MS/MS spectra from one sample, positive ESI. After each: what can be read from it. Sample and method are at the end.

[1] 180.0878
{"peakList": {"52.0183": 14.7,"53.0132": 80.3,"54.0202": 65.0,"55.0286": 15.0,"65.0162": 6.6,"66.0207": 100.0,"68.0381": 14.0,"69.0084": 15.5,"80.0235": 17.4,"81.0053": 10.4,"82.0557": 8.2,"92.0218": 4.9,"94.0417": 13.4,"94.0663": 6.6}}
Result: C7H10N5O+; most likely C7H9N5O as [M+H]+. No structure assigned. Confidence 0.92. Retention 0.7 min.
Candidates, with the chance of each: 12% 7-Ethyl-guanine, CC[n+]1c[nH]c2nc(N)[nH]c(=O)c21 as [M+H]+ | 10% CN(C)c1nc2nc[nH]c2c(=O)[nH]1 as [M+H]+ | 3% N2-Ethyl-guanine, CCNc1nc2nc[nH]c2c(=O)[nH]1 as [M+H]+ | 3% 2-amino-9-ethyl-1,7-dihydropurin-9-ium-6-one, CC[n+]1c[nH]c2c(=O)[nH]c(N)nc21 as [M+H]+ | 72% something else
Peaks: 52.0183 C3H2N+ | 53.0132 C2HN2+ | 55.0286 C2H3N2+ | 69.0084 C2HN2O+ | 80.0235 C3H2N3+

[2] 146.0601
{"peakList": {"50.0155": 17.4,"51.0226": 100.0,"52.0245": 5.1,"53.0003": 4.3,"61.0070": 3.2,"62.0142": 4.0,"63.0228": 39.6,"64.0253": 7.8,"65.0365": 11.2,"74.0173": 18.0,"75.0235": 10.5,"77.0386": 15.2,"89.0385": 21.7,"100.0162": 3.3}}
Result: The ion is C9H8NO+. Confidence 1.00. Retention 1.0 min.
Peaks: 51.0226 C4H3+ (C5H5NO lost) | 63.0228 C5H3+ (C4H5NO lost) | 77.0386 C6H5+ (C3H3NO lost) | 89.0385 C7H5+ (C2H3NO lost)

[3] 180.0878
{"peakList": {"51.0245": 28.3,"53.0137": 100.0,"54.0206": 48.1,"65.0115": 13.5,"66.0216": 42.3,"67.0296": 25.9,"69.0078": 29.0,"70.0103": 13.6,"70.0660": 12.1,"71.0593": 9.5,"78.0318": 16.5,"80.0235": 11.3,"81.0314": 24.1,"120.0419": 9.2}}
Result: C7H10N5O+; most likely C7H9N5O as [M+H]+. No structure assigned. Confidence 0.91. Retention 0.7 min.
Candidates, with the chance of each: 12% 7-Ethyl-guanine, CC[n+]1c[nH]c2nc(N)[nH]c(=O)c21 as [M+H]+ | 10% CN(C)c1nc2nc[nH]c2c(=O)[nH]1 as [M+H]+ | 3% N2-Ethyl-guanine, CCNc1nc2nc[nH]c2c(=O)[nH]1 as [M+H]+ | 3% 2-amino-9-ethyl-1,7-dihydropurin-9-ium-6-one, CC[n+]1c[nH]c2c(=O)[nH]c(N)nc21 as [M+H]+ | 72% something else
Peaks: 53.0137 C2HN2+ | 67.0296 C3H3N2+ | 69.0078 C2HN2O+ | 70.0660 C4H8N+ | 71.0593 C3H7N2+ | 80.0235 C3H2N3+

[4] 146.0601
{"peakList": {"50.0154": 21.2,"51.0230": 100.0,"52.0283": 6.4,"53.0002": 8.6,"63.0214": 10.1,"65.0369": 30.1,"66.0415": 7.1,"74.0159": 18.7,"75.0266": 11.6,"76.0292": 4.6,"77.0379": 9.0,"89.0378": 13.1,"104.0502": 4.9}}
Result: The ion is C9H8NO+. Confidence 1.00. Retention 1.1 min.
Peaks: 51.0230 C4H3+ (C5H5NO lost) | 63.0214 C5H3+ (C4H5NO lost) | 65.0369 C5H5+ (C4H3NO lost) | 77.0379 C6H5+ (C3H3NO lost) | 89.0378 C7H5+ (C2H3NO lost) | 104.0502 C7H6N+ (C2H2O lost)

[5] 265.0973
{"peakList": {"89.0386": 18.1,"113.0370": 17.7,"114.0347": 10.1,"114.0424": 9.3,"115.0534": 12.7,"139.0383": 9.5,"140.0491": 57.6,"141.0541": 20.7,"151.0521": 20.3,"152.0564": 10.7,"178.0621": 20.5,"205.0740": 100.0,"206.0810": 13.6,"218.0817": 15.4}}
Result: C16H13N2O2+; most likely C16H12N2O2 as [M+H]+. No structure assigned. Confidence 0.97. Retention 1.2 min.
Candidates for C16H12N2O2 [M+H]+, with the chance of each: 22% Perlolyrine, OCc1ccc(-c2nccc3c2[nH]c2ccccc23)o1 | 7% 2-(1H-indolizino[8,7-b]indol-2-yl)acetic acid, O=C(O)CC1=Cn2ccc3c4ccccc4nc-3c2C1 | 3% [2-(9H-pyrido[3,4-b]indol-1-yl)furan-3-yl]methanol, OCc1ccoc1-c1nccc2c1[nH]c1ccccc12 | 68% something else
Peaks: 89.0386 C7H5+ | 113.0370 C9H5+ | 115.0534 C9H7+ | 140.0491 C10H6N+ | 151.0521 C12H7+ | 205.0740 C14H9N2+ (C2H4O2 lost)

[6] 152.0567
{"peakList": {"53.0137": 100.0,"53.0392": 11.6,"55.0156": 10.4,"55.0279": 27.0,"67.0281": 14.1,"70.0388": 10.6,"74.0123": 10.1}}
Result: The ion is C5H6N5O+. Confidence 0.96. Retention 1.3 min.
Peaks: 53.0137 C2HN2+ (C3H5N3O lost) | 55.0279 C2H3N2+ (C3H3N3O lost) | 67.0281 C3H3N2+ (C2H3N3O lost)

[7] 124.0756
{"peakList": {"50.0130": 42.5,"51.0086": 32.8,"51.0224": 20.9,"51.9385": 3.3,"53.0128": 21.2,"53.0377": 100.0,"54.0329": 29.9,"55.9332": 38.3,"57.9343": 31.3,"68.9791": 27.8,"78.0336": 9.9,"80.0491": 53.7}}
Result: C7H10NO+; most likely C7H9NO as [M+H]+. No structure assigned. Confidence 0.94. Retention 0.6 min.
Peaks: 51.0224 C4H3+ (C3H7NO lost) | 53.0377 C4H5+ (C3H5NO lost) | 54.0329 C3H4N+ (C4H6O lost) | 78.0336 C5H4N+ (C2H6O lost) | 80.0491 C5H6N+ (C2H4O lost)

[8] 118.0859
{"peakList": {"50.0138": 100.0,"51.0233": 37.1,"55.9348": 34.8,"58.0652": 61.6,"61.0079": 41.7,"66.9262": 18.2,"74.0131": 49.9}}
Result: The ion is C5H12NO2+. Confidence 0.92. Retention 0.7 min.
Peaks: 51.0233 C4H3+ (CH9NO2 lost) | 58.0652 C3H8N+ (C2H4O2 lost)

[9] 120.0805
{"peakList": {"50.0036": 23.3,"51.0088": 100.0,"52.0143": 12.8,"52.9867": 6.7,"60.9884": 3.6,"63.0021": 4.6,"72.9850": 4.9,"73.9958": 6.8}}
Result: The ion is C8H10N+. Confidence 0.99. Retention 1.3 min.
Peaks: 50.0036 C3N+ (C5H10 lost)

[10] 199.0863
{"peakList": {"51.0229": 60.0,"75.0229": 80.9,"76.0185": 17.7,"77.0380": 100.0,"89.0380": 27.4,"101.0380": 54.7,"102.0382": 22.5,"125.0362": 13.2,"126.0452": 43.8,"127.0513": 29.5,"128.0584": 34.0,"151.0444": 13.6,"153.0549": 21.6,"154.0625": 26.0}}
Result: C12H11N2O+; most likely C12H10N2O as [M+H]+. No structure assigned. Confidence 0.96. Retention 1.0 min.
Peaks: 51.0229 C4H3+ | 77.0380 C6H5+ | 89.0380 C7H5+ | 101.0380 C8H5+ (C4H6N2O lost)

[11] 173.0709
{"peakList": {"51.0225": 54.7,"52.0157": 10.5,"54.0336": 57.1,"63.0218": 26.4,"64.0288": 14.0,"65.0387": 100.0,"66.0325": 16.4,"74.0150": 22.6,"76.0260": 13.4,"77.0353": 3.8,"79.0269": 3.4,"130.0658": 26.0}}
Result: C10H9N2O+; most likely C10H8N2O as [M+H]+. No structure assigned. Confidence 0.91. Retention 1.1 min.
Peaks: 51.0225 C4H3+ | 54.0336 C3H4N+ | 63.0218 C5H3+ | 65.0387 C5H5+ | 66.0325 C4H4N+ | 130.0658 C9H8N+ (HNCO lost)

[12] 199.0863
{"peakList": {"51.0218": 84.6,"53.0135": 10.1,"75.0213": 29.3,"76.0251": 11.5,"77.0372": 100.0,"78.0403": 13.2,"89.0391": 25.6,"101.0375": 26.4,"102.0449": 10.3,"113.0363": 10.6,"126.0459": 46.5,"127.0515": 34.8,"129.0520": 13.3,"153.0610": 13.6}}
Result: C12H11N2O+; most likely C12H10N2O as [M+H]+. No structure assigned. Confidence 0.97. Retention 1.0 min.
Peaks: 51.0218 C4H3+ | 53.0135 C2HN2+ | 77.0372 C6H5+ | 89.0391 C7H5+ | 101.0375 C8H5+ (C4H6N2O lost)

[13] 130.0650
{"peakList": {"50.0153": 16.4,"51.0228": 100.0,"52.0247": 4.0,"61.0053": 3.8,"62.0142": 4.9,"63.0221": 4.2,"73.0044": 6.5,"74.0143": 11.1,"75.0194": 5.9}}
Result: Neutral formula C9H7N ([M+H]+); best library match Quinoline, SMILES c1ccc2ncccc2c1. Retention 1.3 min.
Peaks: 51.0228 C4H3+ (C5H5N lost) | 63.0221 C5H3+ (C4H5N lost)

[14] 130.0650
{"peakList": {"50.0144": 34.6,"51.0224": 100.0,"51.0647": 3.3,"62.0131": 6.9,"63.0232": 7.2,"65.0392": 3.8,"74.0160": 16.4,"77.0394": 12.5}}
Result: [M+H]+, C9H7N, c1ccnc2ccccc12, Quinoline [level 2]. Retention 1.3 min.
Peaks: 51.0224 C4H3+ (C5H5N lost) | 63.0232 C5H3+ (C4H5N lost) | 77.0394 C6H5+ phenyl

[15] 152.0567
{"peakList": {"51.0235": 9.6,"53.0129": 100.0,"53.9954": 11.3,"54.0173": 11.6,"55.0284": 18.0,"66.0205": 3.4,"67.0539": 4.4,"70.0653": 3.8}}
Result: The ion is C5H6N5O+. Confidence 1.00. Retention 1.3 min.
Peaks: 53.0129 C2HN2+ (C3H5N3O lost) | 55.0284 C2H3N2+ (C3H3N3O lost)

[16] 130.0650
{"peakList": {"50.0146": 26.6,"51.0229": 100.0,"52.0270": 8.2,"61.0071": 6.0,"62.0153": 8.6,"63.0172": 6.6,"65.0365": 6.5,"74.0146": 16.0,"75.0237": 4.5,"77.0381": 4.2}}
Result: [M+H]+, C9H7N, c1ccc2ncccc2c1, Quinoline [level 2]. Retention 1.3 min.
Peaks: 51.0229 C4H3+ (C5H5N lost) | 77.0381 C6H5+ phenyl

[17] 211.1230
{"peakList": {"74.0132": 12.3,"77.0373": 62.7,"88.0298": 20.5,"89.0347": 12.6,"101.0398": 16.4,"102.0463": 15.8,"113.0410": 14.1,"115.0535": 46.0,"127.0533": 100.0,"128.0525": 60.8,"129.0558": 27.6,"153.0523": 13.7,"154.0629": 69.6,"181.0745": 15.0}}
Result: C14H15N2+; most likely C14H14N2 as [M+H]+. No structure assigned. Confidence 0.95. Retention 1.3 min.
Candidates for C14H14N2 [M+H]+, with the chance of each: 41% 1-propyl-9H-pyrido[3,4-b]indole, CCCc1nccc2c1[nH]c1ccccc12 | 59% something else
Peaks: 77.0373 C6H5+ | 101.0398 C8H5+ | 115.0535 C9H7+ (C5H8N2 lost) | 127.0533 C10H7+ (C4H8N2 lost) | 181.0745 C12H9N2+ (C2H6 lost)

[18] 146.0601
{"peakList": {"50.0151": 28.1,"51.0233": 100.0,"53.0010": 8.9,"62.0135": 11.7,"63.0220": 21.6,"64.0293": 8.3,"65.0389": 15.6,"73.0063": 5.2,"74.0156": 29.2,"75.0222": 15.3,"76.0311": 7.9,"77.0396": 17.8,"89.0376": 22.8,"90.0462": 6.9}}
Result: The ion is C9H8NO+. Confidence 1.00. Retention 1.1 min.
Peaks: 51.0233 C4H3+ (C5H5NO lost) | 53.0010 C3HO+ (C6H7N lost) | 63.0220 C5H3+ (C4H5NO lost) | 65.0389 C5H5+ (C4H3NO lost) | 77.0396 C6H5+ (C3H3NO lost) | 89.0376 C7H5+ (C2H3NO lost)

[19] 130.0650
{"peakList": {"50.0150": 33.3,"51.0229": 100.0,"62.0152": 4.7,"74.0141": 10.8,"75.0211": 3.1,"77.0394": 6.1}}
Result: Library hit: Quinoline; C9H7N; [M+H]+; c1ccc2ncccc2c1. Retention 1.2 min.
Peaks: 51.0229 C4H3+ (C5H5N lost) | 77.0394 C6H5+ phenyl

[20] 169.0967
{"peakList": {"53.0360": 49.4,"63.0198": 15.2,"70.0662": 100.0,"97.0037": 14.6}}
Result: C8H13N2O2+; most likely C8H12N2O2 as [M+H]+. No structure assigned. Confidence 0.92. Retention 0.6 min.
Candidates, with the chance of each: 7% (5-pyrrolidin-2-yl-1,2-oxazol-3-yl)methanol, OCc1cc(C2CCCN2)on1 as [M+H]+ (in silico) | 4% 3-cyclopropyl-5-methylpiperazine-2,6-dione, CC1NC(C2CC2)C(=O)NC1=O as [M+H]+ | 3% Alanyl-proline, CC(N)C(=O)N1CCCC1C(=O)O as [M+H-H2O]+ | 86% something else
Peaks: 70.0662 C4H8N+ (C4H5NO2 lost) | 97.0037 C3HN2O2+ (C5H12 lost)

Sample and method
Source: Antarctic bacteria
MS platform: Agilent QTOF
Study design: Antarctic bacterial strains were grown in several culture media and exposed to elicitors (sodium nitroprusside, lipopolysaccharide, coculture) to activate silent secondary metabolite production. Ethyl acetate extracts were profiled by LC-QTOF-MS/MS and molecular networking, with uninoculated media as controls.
Treatment: lipopolysaccharide (LPS)
Medium: M2
Study: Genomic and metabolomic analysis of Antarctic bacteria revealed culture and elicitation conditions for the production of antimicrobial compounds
